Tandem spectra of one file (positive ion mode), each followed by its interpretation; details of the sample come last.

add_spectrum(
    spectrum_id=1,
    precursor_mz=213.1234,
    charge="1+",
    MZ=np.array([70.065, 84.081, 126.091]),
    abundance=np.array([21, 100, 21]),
    annotation=["C4H8N+", "C5H10N+", "C7H12NO+"]
)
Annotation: Likely formula C10H16N2O3 ([M+H]+, ion C10H17N2O3+). Class: Carboxylic acids and derivatives. Estimated probability 0.76. Elutes at 155 s.
Chance of each structure: Pro-Pro, O=C(O)C1CCCN1C(=O)C1CCCN1 as [M+H]+, p=0.10; N,N'-Diacetyl-lysine, CC(=O)NCCCCC(NC(C)=O)C(=O)O as [M+H-H2O]+, p=0.03; other, p=0.87

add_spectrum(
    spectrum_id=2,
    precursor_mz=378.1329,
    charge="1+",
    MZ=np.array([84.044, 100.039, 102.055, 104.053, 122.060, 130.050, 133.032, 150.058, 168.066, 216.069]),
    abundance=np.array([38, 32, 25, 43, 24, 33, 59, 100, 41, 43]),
    annotation=["C4H6NO+", "C4H6NO2+", "C4H8NO2+", "C4H10NS+", "C7H8NO+", "C5H8NO3+", "C5H9O2S+", "C5H12NO2S+", "C8H10NO3+", "C9H14NO3S+"]
)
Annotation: Likely formula C14H23N3O7S ([M+H]+, ion C14H24N3O7S+). Class: Carboxylic acids and derivatives. Estimated probability 0.98. Elutes at 156 s.
Chance of each structure for C14H23N3O7S [M+H]+: CSCCC(NC(=O)CCC(NC(=O)CNC(C)=O)C(=O)O)C(=O)O (in silico), p=0.19; other, p=0.81

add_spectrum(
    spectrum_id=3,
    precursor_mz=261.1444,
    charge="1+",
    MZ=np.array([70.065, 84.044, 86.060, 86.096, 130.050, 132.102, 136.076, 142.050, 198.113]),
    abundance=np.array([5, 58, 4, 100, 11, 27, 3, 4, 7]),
    annotation=["C4H8N+", "C4H6NO+", "C4H8NO+", "C5H12N+", "C5H8NO3+", "C6H14NO2+", "", "", "C10H16NO3+"]
)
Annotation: Ion formula C11H21N2O5+; adduct and structure open. Class: Carboxylic acids and derivatives. May be an in-source fragment. Estimated probability 1.00. Elutes at 158 s.

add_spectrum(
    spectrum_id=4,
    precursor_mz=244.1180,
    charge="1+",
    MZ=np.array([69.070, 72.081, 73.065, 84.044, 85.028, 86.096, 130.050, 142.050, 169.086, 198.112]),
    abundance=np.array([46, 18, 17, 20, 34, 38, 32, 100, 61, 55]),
    annotation=["C5H9+", "C4H10N+", "C4H9O+", "C4H6NO+", "C4H5O2+", "C5H12N+", "C5H8NO3+", "C6H8NO3+", "C9H13O3+", "C10H16NO3+"]
)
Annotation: Likely formula C11H17NO5 ([M+H]+, ion C11H18NO5+). Class: Carboxylic acids and derivatives. Estimated probability 0.82. Elutes at 158 s.
Chance of each structure for C11H17NO5 [M+H]+: CC(C)CC(C(=O)O)N1CC(C(=O)O)CC1=O, p=0.37; CCC(C)C(C(=O)O)N1CC(C(=O)O)CC1=O, p=0.05; other, p=0.58

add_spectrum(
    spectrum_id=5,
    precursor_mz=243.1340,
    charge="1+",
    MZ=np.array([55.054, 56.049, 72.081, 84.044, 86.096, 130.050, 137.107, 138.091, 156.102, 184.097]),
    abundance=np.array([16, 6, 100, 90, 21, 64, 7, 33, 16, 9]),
    annotation=["C4H7+", "C3H6N+", "C4H10N+", "C4H6NO+", "C5H12N+", "C5H8NO3+", "C8H13N2+", "C8H12NO+", "C8H14NO2+", "C9H14NO3+"]
)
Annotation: Ion formula C11H19N2O4+; adduct and structure open. Class: Carboxylic acids and derivatives. Estimated probability 1.00. Elutes at 159 s.

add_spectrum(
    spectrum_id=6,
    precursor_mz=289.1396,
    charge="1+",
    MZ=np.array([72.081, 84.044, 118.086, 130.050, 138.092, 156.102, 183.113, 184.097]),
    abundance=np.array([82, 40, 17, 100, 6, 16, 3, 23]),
    annotation=["C4H10N+", "C4H6NO+", "C5H12NO2+", "C5H8NO3+", "C8H12NO+", "C8H14NO2+", "", "C9H14NO3+"]
)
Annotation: Likely formula C12H20N2O6 ([M+H]+, ion C12H21N2O6+). Class: Carboxylic acids and derivatives. Estimated probability 1.00. Elutes at 159 s.
Chance of each structure for C12H20N2O6 [M+H]+: CC(=O)NC(CCC(=O)NC(C(=O)O)C(C)C)C(=O)O (in silico), p=0.22; other, p=0.78

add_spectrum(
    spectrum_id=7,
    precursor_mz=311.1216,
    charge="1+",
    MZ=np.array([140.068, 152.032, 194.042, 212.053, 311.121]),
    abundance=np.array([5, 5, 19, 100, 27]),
    annotation=["C5H11NNaO2+", "C5H7NNaO3+", "C7H9NNaO4+", "C7H11NNaO5+", "precursor"]
)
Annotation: Likely formula C12H20N2O6 ([M+Na]+, ion C12H20N2NaO6+). Class: Carboxylic acids and derivatives. Estimated probability 0.99. Elutes at 159 s.
Chance of each structure for C12H20N2O6 [M+Na]+: CC(=O)NC(CCC(=O)NC(C(=O)O)C(C)C)C(=O)O (in silico), p=0.19; CCCC(NC(=O)CCC(NC(C)=O)C(=O)O)C(=O)O, p=0.08; other, p=0.73

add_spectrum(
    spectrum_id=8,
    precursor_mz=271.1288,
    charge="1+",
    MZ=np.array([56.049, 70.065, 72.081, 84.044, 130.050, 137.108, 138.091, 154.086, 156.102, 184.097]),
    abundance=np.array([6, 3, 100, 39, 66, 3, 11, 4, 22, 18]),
    annotation=["C3H6N+", "", "C4H10N+", "C4H6NO+", "C5H8NO3+", "", "C8H12NO+", "C8H12NO2+", "C8H14NO2+", "C9H14NO3+"]
)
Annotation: Ion formula C12H19N2O5+; adduct and structure open. Class: Carboxylic acids and derivatives. Estimated probability 1.00. Elutes at 160 s.

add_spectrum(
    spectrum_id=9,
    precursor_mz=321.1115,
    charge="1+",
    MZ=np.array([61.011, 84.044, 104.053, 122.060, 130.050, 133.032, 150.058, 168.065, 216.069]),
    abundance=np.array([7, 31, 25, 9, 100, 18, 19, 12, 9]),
    annotation=["C2H5S+", "C4H6NO+", "C4H10NS+", "C7H8NO+", "C5H8NO3+", "C5H9O2S+", "C5H12NO2S+", "C8H10NO3+", "C9H14NO3S+"]
)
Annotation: Likely formula C12H20N2O6S ([M+H]+, ion C12H21N2O6S+). Class: Carboxylic acids and derivatives. Estimated probability 1.00. Elutes at 161 s.
Chance of each structure for C12H20N2O6S [M+H]+: CSCCC(NC(=O)CCC(NC(C)=O)C(=O)O)C(=O)O (in silico), p=0.22; other, p=0.78

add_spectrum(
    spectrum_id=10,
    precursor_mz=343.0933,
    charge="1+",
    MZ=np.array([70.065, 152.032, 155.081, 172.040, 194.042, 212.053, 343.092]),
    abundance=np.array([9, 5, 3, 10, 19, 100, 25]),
    annotation=["C4H8N+", "C5H7NNaO3+", "", "C5H11NNaO2S+", "C7H9NNaO4+", "C7H11NNaO5+", "precursor"]
)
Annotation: Likely formula C12H20N2O6S ([M+Na]+, ion C12H20N2NaO6S+). Class: Carboxylic acids and derivatives. Estimated probability 0.99. Elutes at 161 s.
Chance of each structure for C12H20N2O6S [M+Na]+: CSCCC(NC(=O)CCC(NC(C)=O)C(=O)O)C(=O)O (in silico), p=0.20; CSCCC(NC(=O)C(CCC(=O)O)NC(C)=O)C(=O)O (in silico), p=0.03; other, p=0.77

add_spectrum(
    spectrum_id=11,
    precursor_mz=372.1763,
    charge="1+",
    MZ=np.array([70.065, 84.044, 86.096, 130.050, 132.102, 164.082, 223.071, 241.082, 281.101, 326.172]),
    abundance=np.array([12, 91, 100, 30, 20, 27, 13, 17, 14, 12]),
    annotation=["C4H8N+", "C4H6NO+", "C5H12N+", "C5H8NO3+", "C6H14NO2+", "C8H10N3O+", "C10H11N2O4+", "C10H13N2O5+", "C14H17O6+", ""]
)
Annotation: Ion formula C16H26N3O7+; adduct and structure open. Class: Carboxylic acids and derivatives. Estimated probability 0.97. Elutes at 161 s.

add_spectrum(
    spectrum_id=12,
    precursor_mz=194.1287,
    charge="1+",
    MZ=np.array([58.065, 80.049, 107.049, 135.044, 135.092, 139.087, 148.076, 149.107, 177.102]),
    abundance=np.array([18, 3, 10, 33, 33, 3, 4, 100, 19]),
    annotation=["C3H8N+", "", "C7H7O+", "", "C8H11N2+", "", "", "C9H13N2+", "C10H13N2O+"]
)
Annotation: Likely formula C10H15N3O ([M+H]+, ion C10H16N3O+). Estimated probability 0.92. Elutes at 162 s.

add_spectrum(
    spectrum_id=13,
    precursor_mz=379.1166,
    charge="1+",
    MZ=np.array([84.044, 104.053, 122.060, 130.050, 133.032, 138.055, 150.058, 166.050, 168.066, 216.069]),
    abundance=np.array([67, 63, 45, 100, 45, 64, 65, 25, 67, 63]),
    annotation=["C4H6NO+", "C4H10NS+", "C7H8NO+", "C5H8NO3+", "C5H9O2S+", "C7H8NO2+", "C5H12NO2S+", "C8H8NO3+", "C8H10NO3+", "C9H14NO3S+"]
)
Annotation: Likely formula C14H22N2O8S ([M+H]+, ion C14H23N2O8S+). Class: Carboxylic acids and derivatives. Estimated probability 0.99. Elutes at 165 s.
Chance of each structure for C14H22N2O8S [M+H]+: CSCCC(NC(=O)CCC(NC(=O)CCC(=O)O)C(=O)O)C(=O)O (in silico), p=0.21; other, p=0.79

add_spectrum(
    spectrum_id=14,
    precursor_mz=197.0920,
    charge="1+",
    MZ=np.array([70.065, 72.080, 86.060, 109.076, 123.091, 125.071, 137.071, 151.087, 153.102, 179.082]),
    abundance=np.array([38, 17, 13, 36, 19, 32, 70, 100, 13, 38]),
    annotation=["C4H8N+", "C4H10N+", "C4H8NO+", "C6H9N2+", "C7H11N2+", "C6H9N2O+", "C7H9N2O+", "C8H11N2O+", "C8H13N2O+", "C9H11N2O2+"]
)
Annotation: Ion formula C9H13N2O3+; adduct and structure open. Estimated probability 0.99. Elutes at 166 s.

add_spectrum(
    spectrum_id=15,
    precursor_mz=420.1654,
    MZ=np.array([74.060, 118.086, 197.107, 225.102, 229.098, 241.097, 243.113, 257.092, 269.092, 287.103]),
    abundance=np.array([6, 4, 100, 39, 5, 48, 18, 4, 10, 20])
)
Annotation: Unknown. Elutes at 166 s.

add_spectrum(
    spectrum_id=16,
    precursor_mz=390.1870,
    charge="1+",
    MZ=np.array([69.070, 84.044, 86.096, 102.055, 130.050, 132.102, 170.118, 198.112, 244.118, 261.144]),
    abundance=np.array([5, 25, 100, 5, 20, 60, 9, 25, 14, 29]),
    annotation=["C5H9+", "C4H6NO+", "C5H12N+", "C4H8NO2+", "C5H8NO3+", "C6H14NO2+", "C9H16NO2+", "C10H16NO3+", "C11H18NO5+", "C11H21N2O5+"]
)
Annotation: Likely formula C16H27N3O8 ([M+H]+, ion C16H28N3O8+). Class: Carboxylic acids and derivatives. Estimated probability 1.00. Elutes at 166 s.
Chance of each structure for C16H27N3O8 [M+H]+: CC(C)CC(NC(=O)CCC(NC(=O)CCC(N)C(=O)O)C(=O)O)C(=O)O (in silico), p=0.19; other, p=0.81

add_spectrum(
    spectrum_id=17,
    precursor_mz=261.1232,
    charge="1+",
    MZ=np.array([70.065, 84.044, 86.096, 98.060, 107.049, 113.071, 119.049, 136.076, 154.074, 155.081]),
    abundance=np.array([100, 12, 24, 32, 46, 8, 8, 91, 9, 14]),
    annotation=["C4H8N+ pyrrolinium (proline/pyrrolidine immonium)", "", "", "C5H8NO+", "C7H7O+ hydroxybenzyl", "C5H9N2O+", "C8H7O+", "C8H10NO+ tyrosine immonium", "", "C7H11N2O2+"]
)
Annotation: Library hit: cyclo(tyrosyl-prolyl); C14H16N2O3; [M+H]+; O=C1C(Cc2ccc(O)cc2)N=C(O)C2CCCN12. Belongs to Organic acids and derivatives / Carboxylic acids and derivatives. Elutes at 166 s.

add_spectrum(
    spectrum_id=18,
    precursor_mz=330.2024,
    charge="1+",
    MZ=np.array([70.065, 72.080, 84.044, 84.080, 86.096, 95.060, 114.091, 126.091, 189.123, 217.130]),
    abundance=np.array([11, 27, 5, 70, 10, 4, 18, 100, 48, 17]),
    annotation=["C4H8N+", "C4H10N+", "C4H6NO+", "C5H10N+", "C5H12N+", "", "C6H12NO+", "C7H12NO+", "C8H17N2O3+", ""]
)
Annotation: Likely formula C15H27N3O5 ([M+H]+, ion C15H28N3O5+). Class: Carboxylic acids and derivatives. Estimated probability 0.99. Elutes at 168 s.
Chance of each structure for C15H27N3O5 [M+H]+: CC(=O)NCCCCC(NC(=O)C(NC(C)=O)C(C)C)C(=O)O (in silico), p=0.10; other, p=0.90

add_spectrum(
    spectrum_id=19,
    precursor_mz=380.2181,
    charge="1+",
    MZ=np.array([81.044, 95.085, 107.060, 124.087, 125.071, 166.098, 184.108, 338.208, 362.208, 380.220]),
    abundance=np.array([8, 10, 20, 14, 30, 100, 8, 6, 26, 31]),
    annotation=["C4H5N2+", "C7H11+", "C6H7N2+", "C6H10N3+", "C6H9N2O+", "C8H12N3O+", "C8H14N3O2+", "", "", "precursor"]
)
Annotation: Likely formula C19H29N3O5 ([M+H]+, ion C19H30N3O5+). Estimated probability 0.87. Elutes at 168 s.

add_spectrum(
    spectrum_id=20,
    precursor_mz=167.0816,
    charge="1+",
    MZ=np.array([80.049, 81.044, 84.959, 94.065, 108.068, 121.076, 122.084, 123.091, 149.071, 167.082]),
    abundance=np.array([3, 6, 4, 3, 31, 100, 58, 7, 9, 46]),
    annotation=["", "C4H5N2+", "", "", "C6H8N2+•", "C7H9N2+", "C7H10N2+•", "C7H11N2+", "C8H9N2O+", "precursor"]
)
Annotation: Likely formula C8H10N2O2 ([M+H]+, ion C8H11N2O2+). Estimated probability 0.99. Elutes at 170 s.

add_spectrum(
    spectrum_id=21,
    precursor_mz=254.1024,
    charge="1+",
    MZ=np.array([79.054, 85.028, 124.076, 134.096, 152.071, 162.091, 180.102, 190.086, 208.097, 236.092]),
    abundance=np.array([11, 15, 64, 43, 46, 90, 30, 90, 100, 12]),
    annotation=["C6H7+", "C4H5O2+", "C7H10NO+", "C9H12N+", "C8H10NO2+", "C10H12NO+", "C10H14NO2+", "C11H12NO2+", "C11H14NO3+", "C12H14NO4+"]
)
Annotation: Ion formula C12H16NO5+; adduct and structure open. Estimated probability 1.00. Elutes at 171 s.

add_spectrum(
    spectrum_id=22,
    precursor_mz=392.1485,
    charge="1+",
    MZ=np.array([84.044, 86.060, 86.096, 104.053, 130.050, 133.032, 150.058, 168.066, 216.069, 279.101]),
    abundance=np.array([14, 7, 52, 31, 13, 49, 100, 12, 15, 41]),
    annotation=["C4H6NO+", "C4H8NO+", "C5H12N+", "C4H10NS+", "C5H8NO3+", "C5H9O2S+", "C5H12NO2S+", "C8H10NO3+", "C9H14NO3S+", "C10H19N2O5S+"]
)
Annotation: Likely formula C15H25N3O7S ([M+H]+, ion C15H26N3O7S+). Class: Carboxylic acids and derivatives. Estimated probability 0.95. Elutes at 172 s.
Chance of each structure for C15H25N3O7S [M+H]+: CSCCC(NC(=O)CCC(NC(=O)C(C)NC(C)=O)C(=O)O)C(=O)O (in silico), p=0.16; other, p=0.84

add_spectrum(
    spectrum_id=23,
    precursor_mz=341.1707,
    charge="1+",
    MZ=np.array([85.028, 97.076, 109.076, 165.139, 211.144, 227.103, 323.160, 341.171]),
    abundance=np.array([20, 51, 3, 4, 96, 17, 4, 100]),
    annotation=["C4H5O2+", "C5H9N2+", "", "C10H17N2+", "C11H19N2O2+", "C10H15N2O4+", "", "precursor"]
)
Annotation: Ion formula C16H25N2O6+; adduct and structure open. Class: Carboxylic acids and derivatives. Estimated probability 0.99. Elutes at 174 s.

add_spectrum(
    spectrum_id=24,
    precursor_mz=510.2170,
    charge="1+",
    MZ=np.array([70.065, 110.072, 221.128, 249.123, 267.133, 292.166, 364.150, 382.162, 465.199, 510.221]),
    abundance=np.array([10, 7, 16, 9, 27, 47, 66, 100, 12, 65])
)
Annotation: Unknown. Elutes at 175 s.

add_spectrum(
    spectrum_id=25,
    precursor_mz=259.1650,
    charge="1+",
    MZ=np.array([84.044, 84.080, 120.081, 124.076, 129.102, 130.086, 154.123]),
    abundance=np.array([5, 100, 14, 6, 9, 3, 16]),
    annotation=["C4H6NO+", "C5H10N+", "C8H10N+", "C7H10NO+", "C6H13N2O+", "", "C9H16NO+"]
)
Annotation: Likely formula C12H22N2O4 ([M+H]+, ion C12H23N2O4+). Class: Carboxylic acids and derivatives. Estimated probability 0.97. Elutes at 175 s.
Chance of each structure for C12H22N2O4 [M+H]+: CCCC(=O)NCCCCC(NC(C)=O)C(=O)O (in silico), p=0.20; CCCC(=O)NC(CCCCNC(C)=O)C(=O)O (in silico), p=0.04; other, p=0.76

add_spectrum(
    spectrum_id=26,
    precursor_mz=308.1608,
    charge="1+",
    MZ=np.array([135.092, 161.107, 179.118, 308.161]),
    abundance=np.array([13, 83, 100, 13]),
    annotation=["C8H11N2+", "C10H13N2+", "C10H15N2O+", "precursor"]
)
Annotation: Ion formula probably C15H22N3O4+. Estimated probability 0.56. Elutes at 176 s.

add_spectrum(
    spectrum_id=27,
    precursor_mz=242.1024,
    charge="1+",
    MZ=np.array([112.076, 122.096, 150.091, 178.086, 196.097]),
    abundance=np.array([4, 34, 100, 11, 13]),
    annotation=["C6H10NO+", "C8H12N+", "C9H12NO+", "C10H12NO2+", "C10H14NO3+"]
)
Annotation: Likely formula C11H15NO5 ([M+H]+, ion C11H16NO5+). Class: Carboxylic acids and derivatives. Estimated probability 0.92. Elutes at 176 s.
Chance of each structure for C11H15NO5 [M+H]+: 2-(4-ethenyl-2-oxopyrrolidin-1-yl)pentanedioic acid, C=CC1CC(=O)N(C(CCC(=O)O)C(=O)O)C1, p=0.14; O=C(O)C1CCC(=O)N1C1(C(=O)O)CCCC1 (in silico), p=0.06; other, p=0.80

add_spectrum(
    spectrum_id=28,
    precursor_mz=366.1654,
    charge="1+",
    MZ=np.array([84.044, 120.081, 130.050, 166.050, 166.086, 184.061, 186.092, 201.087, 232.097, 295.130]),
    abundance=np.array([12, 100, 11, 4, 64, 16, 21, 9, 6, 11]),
    annotation=["C4H6NO+", "C8H10N+", "C5H8NO3+", "C8H8NO3+", "C9H12NO2+", "C8H10NO4+", "C12H12NO+", "C8H13N2O4+", "C13H14NO3+", "C14H19N2O5+"]
)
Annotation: Likely formula C17H23N3O6 ([M+H]+, ion C17H24N3O6+). Class: Carboxylic acids and derivatives. Estimated probability 1.00. Elutes at 180 s.
Chance of each structure for C17H23N3O6 [M+H]+: CC(N)C(=O)NC(CCC(=O)NC(Cc1ccccc1)C(=O)O)C(=O)O (in silico), p=0.22; other, p=0.78

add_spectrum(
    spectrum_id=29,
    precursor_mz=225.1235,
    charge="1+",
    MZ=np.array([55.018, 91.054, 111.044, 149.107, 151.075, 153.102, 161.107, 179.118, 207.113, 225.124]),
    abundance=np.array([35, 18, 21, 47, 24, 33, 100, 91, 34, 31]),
    annotation=["C3H3O+", "C7H7+", "C6H7O2+", "C9H13N2+", "C9H11O2+", "C8H13N2O+", "C10H13N2+", "C10H15N2O+", "C11H15N2O2+", "precursor"]
)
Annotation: Likely formula C11H16N2O3 ([M+H]+, ion C11H17N2O3+). Estimated probability 0.84. Elutes at 182 s.

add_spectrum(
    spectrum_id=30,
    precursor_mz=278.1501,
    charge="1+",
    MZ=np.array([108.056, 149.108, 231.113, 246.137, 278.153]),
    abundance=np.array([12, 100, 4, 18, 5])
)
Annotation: No confident match or formula. Elutes at 182 s.

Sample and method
Organism or sample type: Amycolatopsis japonicum
Instrument: Orbitrap ID-X
Preparation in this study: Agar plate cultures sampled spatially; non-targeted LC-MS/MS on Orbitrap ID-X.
Setting: agar plate
Project: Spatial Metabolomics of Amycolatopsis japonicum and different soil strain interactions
